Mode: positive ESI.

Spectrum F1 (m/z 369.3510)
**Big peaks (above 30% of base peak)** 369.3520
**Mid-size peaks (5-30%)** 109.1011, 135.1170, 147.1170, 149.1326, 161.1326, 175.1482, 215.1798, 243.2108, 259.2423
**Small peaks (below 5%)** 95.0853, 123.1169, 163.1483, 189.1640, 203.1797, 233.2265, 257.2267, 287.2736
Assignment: Composition C27H45+; not identified further. Likely class: Steroids and steroid derivatives. (p = 1.00). Retention time: 29.4 min.
Annotated peaks: 369.3520 C27H45+ precursor; 287.2736 C21H35+ loss of C6H10; 259.2423 C19H31+ loss of C8H14; 257.2267 C19H29+ loss of C8H16; 243.2108 C18H27+ loss of C9H18; 233.2265 C17H29+ loss of C10H16; 215.1798 C16H23+ loss of C11H22; 203.1797 C15H23+ loss of C12H22; 189.1640 C14H21+ loss of C13H24; 175.1482 C13H19+ loss of C14H26; 163.1483 C12H19+; 161.1326 C12H17+; 149.1326 C11H17+; 147.1170 C11H15+; 135.1170 C10H15+; 123.1169 C9H15+; 109.1011 C8H13+; 95.0853 C7H11+

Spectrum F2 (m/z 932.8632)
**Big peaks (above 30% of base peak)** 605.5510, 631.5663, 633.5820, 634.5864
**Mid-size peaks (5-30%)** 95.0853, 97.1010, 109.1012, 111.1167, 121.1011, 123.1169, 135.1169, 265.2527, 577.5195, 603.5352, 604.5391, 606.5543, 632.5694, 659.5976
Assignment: Lipid: TG 56:2 (C59H110O6, [M+NH4]+). Retention time: 29.5 min.
Annotated peaks: 659.5976 C43H79O4+; 633.5820 C41H77O4+; 631.5663 C41H75O4+; 605.5510 C39H73O4+; 603.5352 C39H71O4+; 577.5195 C37H69O4+; 265.2527 C18H33O+; 135.1169 C10H15+; 123.1169 C9H15+; 121.1011 C9H13+; 111.1167 C8H15+; 109.1012 C8H13+; 97.1010 C7H13+; 95.0853 C7H11+

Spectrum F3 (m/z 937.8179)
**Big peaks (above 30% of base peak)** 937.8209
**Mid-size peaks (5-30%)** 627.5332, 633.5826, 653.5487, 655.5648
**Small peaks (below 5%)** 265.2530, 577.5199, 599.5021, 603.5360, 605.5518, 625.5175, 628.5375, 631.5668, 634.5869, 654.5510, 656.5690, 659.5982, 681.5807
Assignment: Ion C59H110NaO6+, likely [M+Na]+ of C59H110O6; structure open. Likely class: Glycerolipids. (p = 0.93). Retention time: 29.5 min.
Annotated peaks: 937.8209 C59H110NaO6+ precursor; 681.5807 C43H78NaO4+; 653.5487 C41H74NaO4+; 633.5826 C41H77O4+; 625.5175 C39H70NaO4+; 605.5518 C39H73O4+; 603.5360 C39H71O4+; 577.5199 C37H69O4+; 265.2530 C18H33O+

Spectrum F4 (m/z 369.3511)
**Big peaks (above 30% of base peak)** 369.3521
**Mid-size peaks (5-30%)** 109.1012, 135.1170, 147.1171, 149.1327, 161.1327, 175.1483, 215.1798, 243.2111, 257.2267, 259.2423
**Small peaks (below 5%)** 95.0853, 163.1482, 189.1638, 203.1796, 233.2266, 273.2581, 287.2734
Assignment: Composition C27H45+; not identified further. Likely class: Steroids and steroid derivatives. (p = 1.00). Retention time: 29.5 min.
Annotated peaks: 369.3521 C27H45+ precursor; 287.2734 C21H35+ loss of C6H10; 273.2581 C20H33+ loss of C7H12; 259.2423 C19H31+ loss of C8H14; 257.2267 C19H29+ loss of C8H16; 243.2111 C18H27+ loss of C9H18; 233.2266 C17H29+ loss of C10H16; 215.1798 C16H23+ loss of C11H22; 203.1796 C15H23+ loss of C12H22; 189.1638 C14H21+ loss of C13H24; 175.1483 C13H19+ loss of C14H26; 163.1482 C12H19+; 161.1327 C12H17+; 149.1327 C11H17+; 147.1171 C11H15+; 135.1170 C10H15+; 109.1012 C8H13+; 95.0853 C7H11+

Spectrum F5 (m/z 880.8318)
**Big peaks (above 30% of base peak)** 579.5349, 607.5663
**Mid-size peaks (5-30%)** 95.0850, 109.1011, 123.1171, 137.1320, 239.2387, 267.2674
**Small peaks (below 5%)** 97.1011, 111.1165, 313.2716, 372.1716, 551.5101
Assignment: [M+NH4]+ of TG 52:0, C55H106O6 (rule-based lipid annotation). Retention time: 29.5 min.
Annotated peaks: 607.5663 C39H75O4+; 579.5349 C37H71O4+; 267.2674 C18H35O+; 137.1320 C10H17+; 123.1171 C9H15+; 109.1011 C8H13+; 97.1011 C7H13+; 95.0850 C7H11+

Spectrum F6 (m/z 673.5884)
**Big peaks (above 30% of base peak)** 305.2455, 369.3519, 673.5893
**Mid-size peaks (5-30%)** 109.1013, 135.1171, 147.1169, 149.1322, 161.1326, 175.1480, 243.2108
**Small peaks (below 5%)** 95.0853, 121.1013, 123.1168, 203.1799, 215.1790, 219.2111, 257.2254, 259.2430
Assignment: Ion C45H78NaO2+, likely [M+Na]+ of C45H78O2; structure open. Likely class: Steroids and steroid derivatives. (p = 0.96). Retention time: 29.5 min.
Annotated peaks: 673.5893 C45H78NaO2+ precursor; 369.3519 C27H45+; 305.2455 C18H34NaO2+; 243.2108 C18H27+; 175.1480 C13H19+; 161.1326 C12H17+; 149.1322 C11H17+; 147.1169 C11H15+; 135.1171 C10H15+; 121.1013 C9H13+; 109.1013 C8H13+; 95.0853 C7H11+

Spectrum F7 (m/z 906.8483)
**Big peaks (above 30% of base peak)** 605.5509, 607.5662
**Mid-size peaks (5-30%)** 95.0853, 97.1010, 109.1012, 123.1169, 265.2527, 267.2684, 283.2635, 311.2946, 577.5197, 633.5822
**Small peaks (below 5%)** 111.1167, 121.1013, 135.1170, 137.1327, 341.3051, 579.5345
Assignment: Level 3: TG 54:1 | C57H108O6 | [M+NH4]+. Retention time: 29.6 min.
Annotated peaks: 633.5822 C41H77O4+; 607.5662 C39H75O4+; 605.5509 C39H73O4+; 577.5197 C37H69O4+; 311.2946 C20H39O2+; 283.2635 C18H35O2+; 267.2684 C18H35O+; 265.2527 C18H33O+; 123.1169 C9H15+; 109.1012 C8H13+; 97.1010 C7H13+; 95.0853 C7H11+

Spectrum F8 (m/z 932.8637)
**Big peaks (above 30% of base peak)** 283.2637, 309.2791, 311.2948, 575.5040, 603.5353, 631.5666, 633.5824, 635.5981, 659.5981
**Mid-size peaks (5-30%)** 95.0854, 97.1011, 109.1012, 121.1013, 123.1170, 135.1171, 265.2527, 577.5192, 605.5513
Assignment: triacylglycerol; TG 56:2; C59H110O6; [M+NH4]+. Only the total of carbons and double bonds is known. Retention time: 29.7 min.
Annotated peaks: 659.5981 C43H79O4+; 635.5981 C41H79O4+; 633.5824 C41H77O4+; 631.5666 C41H75O4+; 605.5513 C39H73O4+; 603.5353 C39H71O4+; 577.5192 C37H69O4+; 575.5040 C37H67O4+; 311.2948 C20H39O2+; 309.2791 C20H37O2+; 283.2637 C18H35O2+; 265.2527 C18H33O+; 135.1171 C10H15+; 123.1170 C9H15+; 121.1013 C9H13+; 109.1012 C8H13+; 97.1011 C7H13+; 95.0854 C7H11+

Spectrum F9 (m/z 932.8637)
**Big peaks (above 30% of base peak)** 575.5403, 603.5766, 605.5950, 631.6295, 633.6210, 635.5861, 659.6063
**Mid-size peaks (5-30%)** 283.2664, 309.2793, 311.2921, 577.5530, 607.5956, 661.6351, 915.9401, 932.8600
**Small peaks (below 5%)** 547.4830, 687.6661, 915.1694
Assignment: Composition C59H114NO6+; not identified further. Likely class: Glycerolipids. (p = 0.92). Retention time: 29.7 min.
Annotated peaks: 932.8600 C59H114NO6+ precursor; 633.6210 C42H81O3+; 577.5530 C38H73O3+; 575.5403 C38H71O3+; 309.2793 C20H37O2+

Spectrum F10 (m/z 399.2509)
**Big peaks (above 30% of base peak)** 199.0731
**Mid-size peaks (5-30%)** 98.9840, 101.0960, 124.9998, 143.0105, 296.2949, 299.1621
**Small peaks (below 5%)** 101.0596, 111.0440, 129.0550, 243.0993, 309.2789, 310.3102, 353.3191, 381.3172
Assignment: Tentative: Tri(butoxyethyl)phosphate (C18H39O7P, [M+H]+), CCCCOCCOP(=O)(OCCOCCCC)OCCOCCCC, or a close isomer. Class: Organic acids and derivatives > Organic phosphoric acids and derivatives. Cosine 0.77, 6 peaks. Retention time: 29.7 min.
Annotated peaks: 299.1621 C12H28O6P+ loss of C6H12O; 243.0993 C8H20O6P+ loss of C10H20O; 199.0731 C6H16O5P+; 143.0105 C2H8O5P+; 124.9998 C2H6O4P+

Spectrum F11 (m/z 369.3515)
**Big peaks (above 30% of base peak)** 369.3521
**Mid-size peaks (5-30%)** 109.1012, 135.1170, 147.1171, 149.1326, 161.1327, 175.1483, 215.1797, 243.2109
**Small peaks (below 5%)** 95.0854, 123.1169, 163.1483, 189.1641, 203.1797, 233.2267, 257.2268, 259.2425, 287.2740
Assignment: Composition C27H45+; not identified further. Likely class: Steroids and steroid derivatives. (p = 1.00). Retention time: 29.7 min.
Annotated peaks: 369.3521 C27H45+ precursor; 287.2740 C21H35+ loss of C6H10; 259.2425 C19H31+ loss of C8H14; 257.2268 C19H29+ loss of C8H16; 243.2109 C18H27+ loss of C9H18; 233.2267 C17H29+ loss of C10H16; 215.1797 C16H23+ loss of C11H22; 203.1797 C15H23+ loss of C12H22; 189.1641 C14H21+ loss of C13H24; 175.1483 C13H19+ loss of C14H26; 163.1483 C12H19+; 161.1327 C12H17+; 149.1326 C11H17+; 147.1171 C11H15+; 135.1170 C10H15+; 123.1169 C9H15+; 109.1012 C8H13+; 95.0854 C7H11+

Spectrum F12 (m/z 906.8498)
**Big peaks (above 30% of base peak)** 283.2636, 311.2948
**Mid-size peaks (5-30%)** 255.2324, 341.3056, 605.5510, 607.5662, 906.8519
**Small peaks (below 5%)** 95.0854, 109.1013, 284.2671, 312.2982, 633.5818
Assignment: Ion C57H112NO6+, likely [M+NH4]+ of C57H108O6; structure open. Likely class: Glycerolipids. (p = 0.96). Retention time: 29.8 min.
Annotated peaks: 906.8519 C57H112NO6+ precursor; 607.5662 C39H75O4+; 605.5510 C39H73O4+; 341.3056 C21H41O3+; 311.2948 C20H39O2+; 283.2636 C18H35O2+; 255.2324 C16H31O2+

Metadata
Source: Homo sapiens
Mass spectrometer: LTQ Velos ETD
Material: blood plasma
Method: LC-MS/MS lipidomics positive mode
Clinical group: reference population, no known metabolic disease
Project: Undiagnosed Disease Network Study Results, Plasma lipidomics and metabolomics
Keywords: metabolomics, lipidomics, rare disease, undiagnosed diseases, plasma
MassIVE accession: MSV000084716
